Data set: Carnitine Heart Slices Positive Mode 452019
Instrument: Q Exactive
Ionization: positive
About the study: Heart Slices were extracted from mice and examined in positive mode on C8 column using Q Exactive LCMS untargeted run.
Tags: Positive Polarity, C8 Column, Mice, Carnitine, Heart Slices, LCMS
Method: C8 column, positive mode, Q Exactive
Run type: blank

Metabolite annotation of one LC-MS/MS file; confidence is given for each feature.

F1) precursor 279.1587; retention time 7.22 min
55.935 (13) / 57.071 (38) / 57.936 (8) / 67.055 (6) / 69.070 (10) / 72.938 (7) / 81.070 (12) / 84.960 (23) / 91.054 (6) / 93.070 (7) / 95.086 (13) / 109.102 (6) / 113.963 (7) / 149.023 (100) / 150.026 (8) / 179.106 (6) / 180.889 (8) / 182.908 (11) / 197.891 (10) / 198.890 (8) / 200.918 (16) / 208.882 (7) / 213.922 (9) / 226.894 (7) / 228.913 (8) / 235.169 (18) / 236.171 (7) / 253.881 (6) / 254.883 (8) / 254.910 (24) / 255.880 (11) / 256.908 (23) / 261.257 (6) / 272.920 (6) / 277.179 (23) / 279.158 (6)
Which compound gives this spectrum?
Composition C16H23O4+; not identified further.
Chance of each structure for C16H22O4 [M+H]+: 0.07 Diisobutyl phthalate, CC(C)COC(=O)c1ccccc1C(=O)OCC(C)C; 0.06 Octyl hydrogen phthalate, CCCCCCCCOC(=O)c1ccccc1C(=O)O; 0.05 Dibutyl phthalate, CCCCOC(=O)c1ccccc1C(=O)OCCCC; 0.82 not listed
Annotated peaks: 57.071 C4H9+; 67.055 C5H7+; 69.070 C5H9+; 81.070 C6H9+; 91.054 C7H7+; 93.070 C7H9+; 95.086 C7H11+; 109.102 C8H13+; 149.023 C8H5O3+; 179.106 C11H15O2+; 235.169 C15H23O2+ (CO2 lost); 279.158 precursor

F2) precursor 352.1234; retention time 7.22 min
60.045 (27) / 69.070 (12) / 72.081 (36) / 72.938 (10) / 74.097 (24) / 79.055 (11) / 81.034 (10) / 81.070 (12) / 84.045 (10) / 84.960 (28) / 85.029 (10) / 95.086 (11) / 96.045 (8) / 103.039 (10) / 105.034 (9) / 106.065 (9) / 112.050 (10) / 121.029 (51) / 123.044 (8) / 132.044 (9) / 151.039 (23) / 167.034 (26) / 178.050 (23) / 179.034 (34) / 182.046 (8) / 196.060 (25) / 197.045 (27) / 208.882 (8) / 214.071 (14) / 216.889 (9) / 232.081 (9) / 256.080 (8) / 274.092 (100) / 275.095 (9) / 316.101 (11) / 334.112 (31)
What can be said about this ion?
Likely formula C13H21NO10 ([M+H]+, ion C13H22NO10+). Likely class: Organooxygen compounds.
Chance of each structure for C13H21NO10 [M+H]+: 0.10 N-Acetyl-9-O-acetylneuraminic acid, CC(=O)NC1C(O)CC(O)(C(=O)O)OC1C(O)C(O)COC(C)=O; 0.05 CC(=O)NC1C(OC(C)=O)CC(O)(C(=O)O)OC1C(O)C(O)CO; 0.05 7-O-Acetyl-N-acetylneuraminic acid, CC(=O)NC1C(O)CC(O)(C(=O)O)OC1C(OC(C)=O)C(O)CO; 0.03 CC(=O)N(C(C)=O)C1C(O)CC(O)(C(=O)O)OC1C(O)C(O)CO; 0.77 not listed
Annotated peaks: 60.045 C2H6NO+; 69.070 C5H9+; 72.081 C4H10N+; 74.097 C4H12N+; 79.055 C6H7+; 81.034 C5H5O+; 81.070 C6H9+; 84.045 C4H6NO+; 85.029 C4H5O2+; 95.086 C7H11+; 96.045 C5H6NO+; 103.039 C4H7O3+; 105.034 C7H5O+; 106.065 C7H8N+; 121.029 C7H5O2+; 123.044 C7H7O2+; 132.044 C8H6NO+; 151.039 C8H7O3+; 167.034 C8H7O4+; 178.050 C9H8NO3+; 179.034 C9H7O4+; 214.071 C9H12NO5+; 232.081 C9H14NO6+; 274.092 C11H16NO7+ (C2H6O3 lost); 334.112 C13H20NO9+ (H2O lost)

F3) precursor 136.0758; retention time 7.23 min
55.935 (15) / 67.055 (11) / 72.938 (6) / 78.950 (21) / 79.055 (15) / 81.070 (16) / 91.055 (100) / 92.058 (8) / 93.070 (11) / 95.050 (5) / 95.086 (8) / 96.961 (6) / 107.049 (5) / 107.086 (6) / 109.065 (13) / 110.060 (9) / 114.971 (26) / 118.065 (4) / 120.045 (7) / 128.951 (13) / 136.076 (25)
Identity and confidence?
Composition C8H10NO+; not identified further.
Annotated peaks: 67.055 C5H7+ (C3H3NO lost); 79.055 C6H7+ (C2H3NO lost); 81.070 C6H9+ (C2HNO lost); 91.055 C7H7+ (CH3NO lost); 93.070 C7H9+ (HNCO lost); 95.050 C6H7O+ (C2H3N lost); 107.049 C7H7O+ (CH3N lost); 109.065 C7H9O+ (HCN lost); 110.060 C6H8NO+ (C2H2 lost); 118.065 C8H8N+ (H2O lost); 120.045 C7H6NO+ (CH4 lost); 136.076 precursor

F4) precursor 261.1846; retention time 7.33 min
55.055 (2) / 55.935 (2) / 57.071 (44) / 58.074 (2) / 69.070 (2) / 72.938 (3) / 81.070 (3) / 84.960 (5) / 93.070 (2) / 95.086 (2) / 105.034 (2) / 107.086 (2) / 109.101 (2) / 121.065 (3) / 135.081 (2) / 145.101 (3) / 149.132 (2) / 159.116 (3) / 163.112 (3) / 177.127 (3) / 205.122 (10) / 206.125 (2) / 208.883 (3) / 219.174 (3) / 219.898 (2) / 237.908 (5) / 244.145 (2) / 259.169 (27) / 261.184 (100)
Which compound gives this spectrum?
Likely formula C17H24O2 ([M+H]+, ion C17H25O2+).
Annotated peaks: 55.055 C4H7+; 57.071 C4H9+; 69.070 C5H9+; 81.070 C6H9+; 93.070 C7H9+; 95.086 C7H11+; 105.034 C7H5O+; 107.086 C8H11+; 109.101 C8H13+; 121.065 C8H9O+; 135.081 C9H11O+; 145.101 C11H13+; 149.132 C11H17+; 159.116 C12H15+; 163.112 C11H15O+ (C6H10O lost); 177.127 C12H17O+ (C5H8O lost); 205.122 C13H17O2+ (C4H8 lost); 219.174 C15H23O+ (C2H2O lost); 261.184 precursor

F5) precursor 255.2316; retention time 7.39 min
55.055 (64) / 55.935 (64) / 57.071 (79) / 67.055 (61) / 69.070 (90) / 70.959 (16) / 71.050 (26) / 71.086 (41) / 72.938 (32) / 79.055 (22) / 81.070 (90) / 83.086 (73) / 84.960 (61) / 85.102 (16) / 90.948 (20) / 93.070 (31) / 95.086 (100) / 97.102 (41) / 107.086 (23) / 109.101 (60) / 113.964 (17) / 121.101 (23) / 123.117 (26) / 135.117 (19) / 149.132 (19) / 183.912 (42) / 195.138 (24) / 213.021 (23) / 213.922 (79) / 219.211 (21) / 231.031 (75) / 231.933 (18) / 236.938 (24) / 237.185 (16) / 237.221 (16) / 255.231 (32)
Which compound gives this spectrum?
Composition C16H31O2+; not identified further.
Annotated peaks: 55.055 C4H7+; 57.071 C4H9+; 67.055 C5H7+; 69.070 C5H9+; 71.050 C4H7O+; 71.086 C5H11+; 79.055 C6H7+; 81.070 C6H9+; 83.086 C6H11+; 85.102 C6H13+; 93.070 C7H9+; 95.086 C7H11+; 97.102 C7H13+; 107.086 C8H11+; 109.101 C8H13+; 121.101 C9H13+; 123.117 C9H15+; 135.117 C10H15+; 219.211 C16H27+ (2 H2O lost); 237.221 C16H29O+ (H2O lost); 255.231 precursor

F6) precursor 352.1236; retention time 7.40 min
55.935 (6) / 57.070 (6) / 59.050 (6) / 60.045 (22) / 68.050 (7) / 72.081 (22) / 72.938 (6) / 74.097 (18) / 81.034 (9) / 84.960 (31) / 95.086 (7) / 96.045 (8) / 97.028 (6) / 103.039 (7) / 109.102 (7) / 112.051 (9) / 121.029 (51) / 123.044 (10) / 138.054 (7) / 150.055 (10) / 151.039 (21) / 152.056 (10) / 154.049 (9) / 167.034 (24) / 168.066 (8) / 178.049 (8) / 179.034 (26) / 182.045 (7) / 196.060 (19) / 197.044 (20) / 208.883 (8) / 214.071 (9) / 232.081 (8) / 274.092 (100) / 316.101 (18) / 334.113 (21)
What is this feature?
Likely formula C13H21NO10 ([M+H]+, ion C13H22NO10+). Likely class: Organooxygen compounds.
Chance of each structure for C13H21NO10 [M+H]+: 0.10 N-Acetyl-9-O-acetylneuraminic acid, CC(=O)NC1C(O)CC(O)(C(=O)O)OC1C(O)C(O)COC(C)=O; 0.05 CC(=O)NC1C(OC(C)=O)CC(O)(C(=O)O)OC1C(O)C(O)CO; 0.05 7-O-Acetyl-N-acetylneuraminic acid, CC(=O)NC1C(O)CC(O)(C(=O)O)OC1C(OC(C)=O)C(O)CO; 0.03 CC(=O)N(C(C)=O)C1C(O)CC(O)(C(=O)O)OC1C(O)C(O)CO; 0.77 not listed
Annotated peaks: 57.070 C4H9+; 59.050 C3H7O+; 60.045 C2H6NO+; 68.050 C4H6N+; 72.081 C4H10N+; 74.097 C4H12N+; 81.034 C5H5O+; 95.086 C7H11+; 96.045 C5H6NO+; 97.028 C5H5O2+; 103.039 C4H7O3+; 109.102 C8H13+; 121.029 C7H5O2+; 123.044 C7H7O2+; 138.054 C7H8NO2+; 150.055 C8H8NO2+; 151.039 C8H7O3+; 152.056 C4H10NO5+; 154.049 C7H8NO3+; 167.034 C8H7O4+; 168.066 C8H10NO3+; 178.049 C9H8NO3+; 179.034 C9H7O4+; 182.045 C8H8NO4+; 214.071 C9H12NO5+; 232.081 C9H14NO6+; 274.092 C11H16NO7+ (C2H6O3 lost); 334.113 C13H20NO9+ (H2O lost)

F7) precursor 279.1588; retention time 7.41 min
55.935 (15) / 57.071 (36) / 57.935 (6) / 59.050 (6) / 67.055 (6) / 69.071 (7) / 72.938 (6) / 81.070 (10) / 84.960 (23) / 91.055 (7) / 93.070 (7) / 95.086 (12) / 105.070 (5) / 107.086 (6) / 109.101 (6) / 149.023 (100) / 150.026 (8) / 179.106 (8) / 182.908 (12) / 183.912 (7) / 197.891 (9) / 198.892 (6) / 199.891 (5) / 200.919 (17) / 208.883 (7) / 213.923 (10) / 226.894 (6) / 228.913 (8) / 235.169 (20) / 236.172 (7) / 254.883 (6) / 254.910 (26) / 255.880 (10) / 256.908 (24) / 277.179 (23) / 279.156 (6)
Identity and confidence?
Composition C16H23O4+; not identified further.
Chance of each structure for C16H22O4 [M+H]+: 0.10 Octyl hydrogen phthalate, CCCCCCCCOC(=O)c1ccccc1C(=O)O; 0.05 Diisobutyl phthalate, CC(C)COC(=O)c1ccccc1C(=O)OCC(C)C; 0.04 Dibutyl phthalate, CCCCOC(=O)c1ccccc1C(=O)OCCCC; 0.81 not listed
Annotated peaks: 57.071 C4H9+; 59.050 C3H7O+; 67.055 C5H7+; 69.071 C5H9+; 81.070 C6H9+; 91.055 C7H7+; 93.070 C7H9+; 95.086 C7H11+; 105.070 C8H9+; 107.086 C8H11+; 109.101 C8H13+; 149.023 C8H5O3+; 179.106 C11H15O2+; 235.169 C15H23O2+ (CO2 lost); 279.156 precursor

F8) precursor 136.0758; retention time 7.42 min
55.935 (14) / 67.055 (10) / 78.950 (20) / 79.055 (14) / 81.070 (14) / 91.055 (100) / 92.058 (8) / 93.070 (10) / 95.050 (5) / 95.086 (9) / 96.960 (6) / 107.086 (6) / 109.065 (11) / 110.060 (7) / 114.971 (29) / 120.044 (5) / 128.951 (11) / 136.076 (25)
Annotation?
Composition C8H10NO+; not identified further.
Annotated peaks: 67.055 C5H7+ (C3H3NO lost); 79.055 C6H7+ (C2H3NO lost); 81.070 C6H9+ (C2HNO lost); 91.055 C7H7+ (CH3NO lost); 93.070 C7H9+ (HNCO lost); 95.050 C6H7O+ (C2H3N lost); 109.065 C7H9O+ (HCN lost); 110.060 C6H8NO+ (C2H2 lost); 120.044 C7H6NO+ (CH4 lost); 136.076 precursor
